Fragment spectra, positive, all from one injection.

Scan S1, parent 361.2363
peak_list = [(97.064, 21, "C6H9O+"), (109.064, 18, "C7H9O+"), (121.064, 4, "C8H9O+"), (123.080, 5, "C8H11O+"), (161.132, 3), (173.132, 7, "C13H17+"), (187.147, 3), (229.157, 5, "C16H21O+"), (247.168, 8, "C16H23O2+"), (251.178, 10, "C19H23+"), (261.184, 3), (267.173, 11, "C19H23O+ (C3H10O3 lost)"), (269.189, 73, "C19H25O+ (C3H8O3 lost)"), (279.209, 6, "C21H27+ (CH6O4 lost)"), (297.220, 43, "C21H29O+ (CH2O2 + H2O lost)"), (301.898, 5), (307.204, 10, "C22H27O+ (3 H2O lost)"), (315.194, 7, "C20H27O3+ (C2H6O lost)"), (315.230, 15, "C21H31O2+ (CH2O2 lost)"), (325.214, 44, "C22H29O2+ (2 H2O lost)"), (343.193, 4), (343.225, 100, "C22H31O3+ (H2O lost)"), (344.228, 3), (361.235, 80, "precursor")]
C22H33O4+; most likely C22H32O4 as [M+H]+. No structure assigned. Likely class: Steroids and steroid derivatives. (p = 0.99). tR 7.1 min.
Possible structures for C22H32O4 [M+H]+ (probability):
- 0.10 9alpha-hydroxy-3-oxo-23,24-bisnorchol-4-en-22-oate, CC(C(=O)O)C1CCC2C3CCC4=CC(=O)CCC4(C)C3(O)CCC12C
- 0.03 CC(C(=O)O)C1CC2=CC(=O)CCC2(C)C2CCC3(C)C(O)CCC3C12
- 0.87 none of these

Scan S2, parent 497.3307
peak_list = [(59.049, 31, "C3H7O+"), (103.075, 14, "C5H11O2+"), (117.090, 7, "C6H13O2+"), (131.070, 100, "C6H11O3+")]
Ion formula C24H49O10+; adduct and structure open. (p = 0.97). tR 7.2 min.

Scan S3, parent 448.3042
peak_list = [(145.101, 10, "C11H13+"), (149.131, 3), (205.120, 3), (213.162, 3), (215.178, 5, "C16H23+"), (245.152, 5, "C16H21O2+"), (255.173, 5, "C18H23O+"), (309.256, 83, "C23H33+"), (319.240, 9, "C24H31+"), (327.266, 3), (337.250, 29, "C24H33O+"), (355.261, 54, "C24H35O2+ (C2H7NO3 lost)"), (373.271, 12, "C24H37O3+ (C2H5NO2 lost)"), (389.250, 3), (412.281, 6, "C26H38NO3+ (2 H2O lost)"), (430.292, 8, "C26H40NO4+ (H2O lost)"), (448.301, 100, "precursor")]
Ion formula C26H42NO5+; adduct and structure open. Likely class: Steroids and steroid derivatives. (p = 1.00). tR 7.4 min.

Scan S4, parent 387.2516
peak_list = [(155.085, 9), (173.095, 11), (183.116, 3), (197.131, 4), (209.132, 3, "C16H17+"), (227.142, 4), (233.152, 5), (275.178, 4, "C21H23+"), (293.188, 6, "C21H25O+ (C3H10O3 lost)"), (311.199, 43, "C21H27O2+ (C3H8O2 lost)"), (312.202, 8), (315.211, 3), (325.214, 4), (333.219, 7, "C24H29O+ (3 H2O lost)"), (351.230, 14, "C24H31O2+ (2 H2O lost)"), (352.233, 3), (369.240, 100, "C24H33O3+ (H2O lost)"), (370.244, 21)]
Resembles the [M+H]+ spectrum of 17-phenyl trinor-13,14-dihydro Prostaglandin A2 (O=C(O)CCCC=CCC1C(=O)C=CC1CCC(O)CCc1ccccc1, m/z 371.2217); the precursor differs by +CH4. Ion C24H35O4+, neutral C24H34O4. The link is tentative. tR 7.9 min.

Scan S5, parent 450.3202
peak_list = [(57.062, 8), (69.070, 15, "C5H9+"), (77.927, 9), (89.060, 22), (92.008, 10), (98.985, 10), (102.907, 8), (109.100, 11, "C8H13+"), (112.112, 20, "C7H14N+"), (113.060, 10), (119.024, 10), (133.086, 20), (135.117, 10, "C10H15+"), (161.131, 11, "C12H17+"), (176.126, 11), (209.033, 11), (240.839, 10), (272.253, 12), (309.241, 62, "C19H33O3+"), (355.996, 12), (357.277, 100, "C24H37O2+ (C2H7NO3 lost)"), (390.292, 14), (432.309, 10, "C26H42NO4+ (H2O lost)")]
Ion formula C26H44NO5+; adduct and structure open. (p = 0.94). tR 8.0 min.

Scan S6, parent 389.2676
peak_list = [(97.064, 29, "C6H9O+"), (109.064, 32, "C7H9O+"), (121.064, 4), (123.080, 7, "C8H11O+"), (159.116, 6, "C12H15+"), (171.117, 4, "C13H15+"), (177.126, 10, "C12H17O+"), (212.199, 4), (225.162, 4, "C17H21+"), (227.142, 4), (229.158, 8, "C16H21O+"), (231.172, 4, "C16H23O+"), (239.179, 5), (243.173, 6, "C17H23O+"), (257.189, 7, "C18H25O+"), (261.185, 4), (263.199, 6, "C17H27O2+"), (271.204, 3, "C19H27O+"), (275.200, 4, "C18H27O2+"), (289.213, 5), (295.205, 4), (307.239, 5), (311.198, 6), (317.223, 8), (325.251, 9, "C23H33O+ (CH2O2 + H2O lost)"), (335.235, 51, "C24H31O+ (3 H2O lost)"), (353.245, 77, "C24H33O2+ (2 H2O lost)"), (371.256, 100, "C24H35O3+ (H2O lost)")]
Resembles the [M+H]+ spectrum of hydroxyprogesterone (CC(=O)C1(O)CCC2C3CCC4=CC(=O)CCC4(C)C3CCC21C, m/z 331.2268); the precursor differs by +C3H6O. Ion C24H37O4+, neutral C24H36O4. Treat the relationship as a lead only. tR 8.1 min.

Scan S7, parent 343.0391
peak_list = [(139.989, 100, "C6H3ClNO+ (*C(=O)c1cccnc1Cl)"), (207.137, 4), (307.062, 24, "C18H12ClN2O+ (HCl lost)"), (343.039, 17, "precursor")]
[M+H]+ of C18H12Cl2N2O: Boscalid, O=C(Nc1ccccc1-c1ccc(Cl)cc1)c1cccnc1Cl. Likely class: Benzene and substituted derivatives. (p = 0.92). tR 8.5 min.
Possible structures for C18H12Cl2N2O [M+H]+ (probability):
- 0.92 Boscalid, O=C(Nc1ccccc1-c1ccc(Cl)cc1)c1cccnc1Cl
- 0.08 none of these

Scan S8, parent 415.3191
peak_list = [(89.059, 35), (95.085, 10, "C7H11+"), (107.085, 15, "C8H11+"), (109.064, 10, "C7H9O+"), (109.100, 21, "C8H13+"), (119.085, 14, "C9H11+"), (123.116, 10, "C9H15+"), (133.085, 31), (133.100, 15, "C10H13+"), (135.079, 11, "C9H11O+"), (135.116, 10, "C10H15+"), (145.100, 19, "C11H13+"), (147.116, 14, "C11H15+"), (149.095, 14, "C10H13O+"), (159.116, 10, "C12H15+"), (171.116, 11, "C13H15+"), (191.142, 10, "C13H19O+"), (199.148, 11), (213.163, 12, "C16H21+"), (215.142, 13, "C15H19O+"), (215.178, 12, "C16H23+"), (282.277, 15), (285.183, 12, "C19H25O2+"), (379.260, 10), (379.299, 12, "C27H39O+ (2 H2O lost)"), (397.236, 17), (397.269, 13), (397.308, 100, "C27H41O2+ (H2O lost)")]
Ion formula C27H43O3+; adduct and structure open. (p = 0.99). tR 9.0 min.

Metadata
Source given for the study: environmental samples
MS platform: LTQ Orbitrap Elite
Material: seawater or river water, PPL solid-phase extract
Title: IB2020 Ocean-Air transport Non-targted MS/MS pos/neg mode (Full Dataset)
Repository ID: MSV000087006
